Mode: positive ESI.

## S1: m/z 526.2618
large (20-100%) | 526.2606 [precursor] 227.1139 110.0706 [C5H8N3+]
small (0-20%) | 509.2540 508.2499 [C22H34N7O7+] 437.2142 419.2020 [C19H27N6O5+] 409.2193 [C18H29N6O5+] 397.2196 391.2076 340.1975 251.1509 228.1160 209.1033 187.0713 181.1082 [C8H13N4O+] 169.0605 [C7H9N2O3+] 156.0761 [C6H10N3O2+]
Assignment: Ion C22H36N7O8+, likely [M+H]+ of C22H35N7O8; structure open. Observed at 0.7 min.
Structure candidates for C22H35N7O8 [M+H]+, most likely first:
- CCC(C)C(NC(=O)CNC(=O)C(N)CCC(=O)O)C(=O)NC(Cc1cnc[nH]1)C(=O)NC(C)C(=O)O (in silico), p=0.14
- CC(C)CC(NC(=O)CNC(=O)C(N)CCC(=O)O)C(=O)NC(Cc1cnc[nH]1)C(=O)NC(C)C(=O)O, p=0.08
- none of these, p=0.78

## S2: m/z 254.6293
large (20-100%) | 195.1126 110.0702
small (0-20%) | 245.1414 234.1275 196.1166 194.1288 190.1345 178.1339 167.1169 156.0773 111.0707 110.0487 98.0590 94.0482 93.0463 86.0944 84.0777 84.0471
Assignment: No annotation. Observed at 0.7 min.

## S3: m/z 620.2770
large (20-100%) | 540.0052 388.1344 [C15H22N3O9+] 360.1397 [C14H22N3O8+] 326.1710 277.1026 [C10H17N2O7+] 259.0922 [C10H15N2O6+] 241.0815 [C10H13N2O5+] 231.0974 [C9H15N2O5+] 215.1387 [C10H19N2O3+] 213.0871 [C9H13N2O4+] 203.1026 [C8H15N2O4+] 197.1280 [C10H17N2O2+] 187.1437 [C9H19N2O2+] 148.0596
small (0-20%) | 620.2769 [precursor] 473.2228 406.1449 [C15H24N3O10+] 102.0542 [C4H8NO2+]
Assignment: Ion C25H42N5O13+, likely [M+H]+ of C25H41N5O13; structure open. Observed at 0.7 min.

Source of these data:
Species: Staphylococcus aureus
Acquired on: impact
Run details: strain: LAC; method: positive polarity, MS2; time: 3.0 h; medium: CA-MHB
Study: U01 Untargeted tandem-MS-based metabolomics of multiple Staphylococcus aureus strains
